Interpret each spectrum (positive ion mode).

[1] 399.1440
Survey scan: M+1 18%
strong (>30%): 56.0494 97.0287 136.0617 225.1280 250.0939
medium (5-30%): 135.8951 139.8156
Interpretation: Composition C15H23N6O5S+; not identified further. Likely class: 5'-deoxyribonucleosides. (p = 0.99). Eluted at 783 s. Energy setting: 50.
Annotated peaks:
  250.0939: C10H12N5O3+ (loss of C5H11NO2S)
  136.0617: C5H6N5+
  97.0287: C5H5O2+
  56.0494: C3H6N+

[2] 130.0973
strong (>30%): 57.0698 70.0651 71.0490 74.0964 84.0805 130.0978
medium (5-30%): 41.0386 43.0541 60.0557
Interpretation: Composition C5H12N3O+; not identified further. May be an in-source fragment. (p = 0.98). Eluted at 781 s. Energy setting: 50.
Annotated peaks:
  130.0978: C5H12N3O+ precursor
  74.0964: C4H12N+ (loss of CN2O)
  71.0490: C4H7O+ (loss of CH5N3)
  70.0651: C4H8N+ (loss of CH4N2O)
  57.0698: C4H9+ (loss of CH3N3O)
  43.0541: C3H7+ (loss of C2H5N3O)
  41.0386: C3H5+ (loss of C2H7N3O)

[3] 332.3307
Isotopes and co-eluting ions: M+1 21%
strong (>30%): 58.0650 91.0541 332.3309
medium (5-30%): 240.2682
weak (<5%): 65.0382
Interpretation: Composition C23H42N+; not identified further. (p = 1.00). Eluted at 784 s. Energy setting: 50.
Annotated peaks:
  332.3309: C23H42N+ precursor
  240.2682: C16H34N+ (loss of C7H8)
  91.0541: C7H7+
  58.0650: C3H8N+

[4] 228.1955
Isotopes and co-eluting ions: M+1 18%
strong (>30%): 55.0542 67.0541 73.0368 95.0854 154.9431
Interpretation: Composition C13H26NO2+; not identified further. (p = 0.99). Eluted at 784 s. Energy setting: 50.
Annotated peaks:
  95.0854: C7H11+ (loss of C6H15NO2)
  67.0541: C5H7+ (loss of C8H19NO2)
  55.0542: C4H7+ (loss of C9H19NO2)

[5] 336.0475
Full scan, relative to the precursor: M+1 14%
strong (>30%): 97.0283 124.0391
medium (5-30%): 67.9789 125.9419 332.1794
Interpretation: Best structure, with high confidence: nicotinate mononucleotide, O=C([O-])c1ccc[n+](C2OC(COP(=O)(O)O)C(O)C2O)c1 (C11H14NO9P, [M+H]+). (p = 0.92). Eluted at 787 s. Energy setting: 50.
Annotated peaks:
  124.0391: C6H6NO2+ (*[n+]1cccc(C(=O)[O-])c1)
  97.0283: C5H5O2+
Chance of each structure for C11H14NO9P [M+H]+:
  nicotinate mononucleotide, O=C([O-])c1ccc[n+](C2OC(COP(=O)(O)O)C(O)C2O)c1 0.92
  something else 0.08

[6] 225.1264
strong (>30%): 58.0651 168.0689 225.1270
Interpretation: Composition C8H21N2O3S+; not identified further. (p = 0.99). Eluted at 786 s. Energy setting: 50.
Annotated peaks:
  225.1270: C8H21N2O3S+ precursor
  168.0689: C5H14NO3S+ (loss of C3H7N)
  58.0651: C3H8N+ (loss of C5H13NO3S)
Chance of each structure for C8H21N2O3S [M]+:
  3-aminopropyl-dimethyl-(3-sulfopropyl)azanium, C[N+](C)(CCCN)CCCS(=O)(=O)O 0.30
  something else 0.70

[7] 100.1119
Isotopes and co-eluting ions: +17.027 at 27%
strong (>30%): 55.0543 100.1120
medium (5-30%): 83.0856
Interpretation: Composition C6H14N+; not identified further. (p = 1.00). Eluted at 784 s. Energy setting: 50.
Annotated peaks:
  100.1120: C6H14N+ precursor
  83.0856: C6H11+ (loss of NH3)
  55.0543: C4H7+ (loss of C2H7N)

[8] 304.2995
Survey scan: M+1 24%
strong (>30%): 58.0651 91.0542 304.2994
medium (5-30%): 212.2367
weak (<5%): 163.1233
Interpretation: Benzododecinium, CCCCCCCCCCCC[N+](C)(C)Cc1ccccc1 or a close isomer (C21H38N, [M]+). Likely class: Benzene and substituted derivatives. (p = 0.97). Eluted at 786 s. Energy setting: 50.
Annotated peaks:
  304.2994: C21H38N+ precursor
  212.2367: C14H30N+ (loss of C7H8)
  91.0542: C7H7+
  58.0651: C3H8N+
Chance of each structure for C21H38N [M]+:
  Benzododecinium, CCCCCCCCCCCC[N+](C)(C)Cc1ccccc1 0.97
  something else 0.03

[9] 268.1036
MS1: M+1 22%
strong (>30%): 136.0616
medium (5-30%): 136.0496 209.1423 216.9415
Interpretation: Composition C10H14N5O4+; not identified further. (p = 0.99). Eluted at 785 s. Energy setting: 50.
Annotated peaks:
  136.0616: C5H6N5+ (loss of C5H8O4)
  136.0496: C6H6N3O+ (loss of C4H8N2O3)
Chance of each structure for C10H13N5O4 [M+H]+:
  2-(hydroxymethyl)-5-(2-imino-1H-purin-9-yl)oxolane-3,4-diol, N=c1nc2c(c[nH]1)ncn2C1OC(CO)C(O)C1O 0.15
  Adenosine, Nc1ncnc2c1ncn2C1OC(CO)C(O)C1O 0.06
  2-(6-aminopurin-9-yl)oxane-3,4,5-triol, Nc1ncnc2c1ncn2C1OCC(O)C(O)C1O 0.04
  something else 0.75

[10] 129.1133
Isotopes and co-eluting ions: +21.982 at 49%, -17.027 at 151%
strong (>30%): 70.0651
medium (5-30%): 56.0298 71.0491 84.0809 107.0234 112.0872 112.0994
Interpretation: Ion C5H13N4+, likely [M+H]+ of C5H12N4; structure open. (p = 0.91). Eluted at 787 s. Energy setting: 50.
Annotated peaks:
  112.0872: C5H10N3+ (loss of NH3)
  70.0651: C4H8N+ (loss of CH5N3)
Chance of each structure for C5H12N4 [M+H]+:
  N=CCCCNC(=N)N (in silico) 0.15
  something else 0.85

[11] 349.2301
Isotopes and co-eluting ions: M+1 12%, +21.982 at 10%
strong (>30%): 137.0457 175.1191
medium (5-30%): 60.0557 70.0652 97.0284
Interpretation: Composition C12H29N8O4+; not identified further. (p = 0.98). Eluted at 782 s. Energy setting: 50.
Annotated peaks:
  175.1191: C6H15N4O2+ (loss of C6H14N4O2)
  137.0457: C5H5N4O+
  97.0284: C5H5O2+
  70.0652: C4H8N+
Chance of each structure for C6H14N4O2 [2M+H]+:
  Arginine, NC(N)=NCCCC(N)C(=O)O 0.30
  something else 0.70

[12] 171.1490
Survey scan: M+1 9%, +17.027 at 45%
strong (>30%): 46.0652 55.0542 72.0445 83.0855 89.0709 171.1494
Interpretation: Composition C9H19N2O+; not identified further. (p = 1.00). Eluted at 787 s. Energy setting: 50.
Annotated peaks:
  171.1494: C9H19N2O+ precursor
  89.0709: C3H9N2O+ (loss of C6H10)
  83.0855: C6H11+ (loss of C3H8N2O)
  72.0445: C3H6NO+ (loss of C6H13N)
  55.0542: C4H7+ (loss of C5H12N2O)
  46.0652: C2H8N+ (loss of C7H11NO)

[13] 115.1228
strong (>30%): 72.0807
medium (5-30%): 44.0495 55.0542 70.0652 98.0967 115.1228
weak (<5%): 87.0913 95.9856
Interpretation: Composition C6H15N2+; not identified further. (p = 1.00). Eluted at 786 s. Energy setting: 50.
Annotated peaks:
  115.1228: C6H15N2+ precursor
  98.0967: C6H12N+ (loss of NH3)
  87.0913: C4H11N2+ (loss of C2H4)
  72.0807: C4H10N+ (loss of C2H5N)
  70.0652: C4H8N+ (loss of C2H7N)
  55.0542: C4H7+ (loss of C2H8N2)
  44.0495: C2H6N+ (loss of C4H9N)

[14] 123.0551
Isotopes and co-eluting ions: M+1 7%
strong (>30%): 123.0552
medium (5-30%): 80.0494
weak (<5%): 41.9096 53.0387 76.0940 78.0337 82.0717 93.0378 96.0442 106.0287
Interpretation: C6H6N2O, seen as [M+H]+. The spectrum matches Nicotinamide, NC(=O)c1cccnc1 (MSI level 2). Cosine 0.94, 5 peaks. Eluted at 782 s. Energy setting: 50.
Annotated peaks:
  123.0552: C6H7N2O+ precursor
  106.0287: C6H4NO+ (loss of NH3)
  96.0442: C5H6NO+ (loss of HCN)
  80.0494: C5H6N+ (loss of HNCO)
  78.0337: C5H4N+ (loss of CH3NO)
  53.0387: C4H5+ (loss of C2H2N2O)

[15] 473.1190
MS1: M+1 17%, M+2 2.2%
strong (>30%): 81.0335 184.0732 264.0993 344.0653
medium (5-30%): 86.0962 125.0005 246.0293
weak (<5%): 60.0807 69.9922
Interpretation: Ion C14H27N4O10P2+, likely [M+H]+ of C14H26N4O10P2; structure open. (p = 0.78). Eluted at 786 s. Energy setting: 50.
Annotated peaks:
  344.0653: C10H20NO8P2+ (loss of C4H7N3O2)
  264.0993: C10H19NO5P+
  184.0732: C5H15NO4P+
  86.0962: C5H12N+
  81.0335: C5H5O+
  60.0807: C3H10N+
Chance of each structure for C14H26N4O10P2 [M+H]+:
  C[N+](C)(C)CCOP(=O)(O)OP(=O)([O-])OCC1OC(n2ccc(N)nc2=O)CC1O 0.31
  something else 0.69

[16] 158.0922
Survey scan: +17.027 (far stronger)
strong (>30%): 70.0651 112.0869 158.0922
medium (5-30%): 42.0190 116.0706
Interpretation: Ion C6H12N3O2+, likely [M+H]+ of C6H11N3O2; structure open. (p = 0.96). Eluted at 782 s. Energy setting: 50.
Annotated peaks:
  158.0922: C6H12N3O2+ precursor
  116.0706: C5H10NO2+ (loss of CH2N2)
  112.0869: C5H10N3+ (loss of CH2O2)
  70.0651: C4H8N+ (loss of C2H4N2O2)
Chance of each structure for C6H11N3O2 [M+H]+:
  2-amino-5-(cyanoamino)pentanoic acid, N#CNCCCC(N)C(=O)O 0.30
  NC1=NCCCC(C(=O)O)N1 0.23
  2-amino-2-(propyliminomethylimino)acetic acid, CCCN=CN=C(N)C(=O)O 0.04
  something else 0.43

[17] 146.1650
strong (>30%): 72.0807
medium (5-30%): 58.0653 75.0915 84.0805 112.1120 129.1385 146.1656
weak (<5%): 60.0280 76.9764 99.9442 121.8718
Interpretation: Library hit: spermidine; C7H19N3; [M+H]+; NCCCCNCCCN. No standard was run, so an isomer is possible. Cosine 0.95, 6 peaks. Eluted at 786 s. Energy setting: 50.
Annotated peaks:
  146.1656: C7H20N3+ precursor
  129.1385: C7H17N2+ (loss of NH3)
  75.0915: C3H11N2+ (loss of C4H9N)
  72.0807: C4H10N+ (*CCCCN)
  58.0653: C3H8N+ (loss of C4H12N2)

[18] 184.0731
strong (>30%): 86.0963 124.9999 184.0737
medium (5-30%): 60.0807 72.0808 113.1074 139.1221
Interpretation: Composition C5H15NO4P+; not identified further. (p = 1.00). Eluted at 783 s. Energy setting: 50.
Annotated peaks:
  184.0737: C5H15NO4P+ precursor
  124.9999: C2H6O4P+ (loss of C3H9N)
  86.0963: C5H12N+ (loss of H3PO4)
  72.0808: C4H10N+ (loss of CH5O4P)
  60.0807: C3H10N+ (loss of C2H5O4P)

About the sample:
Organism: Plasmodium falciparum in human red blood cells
Acquired on: Thermo Orbitrap Exploris 240
This injection: health: infected; strain: PfD7-GFP; material: red blood cells; treatment: vehicle (DMSO); time: 12 h; chromatography: HILIC; Atlantis Premier BEH Z-HILIC (100 x 2.1mm, 1.7um)
Dataset: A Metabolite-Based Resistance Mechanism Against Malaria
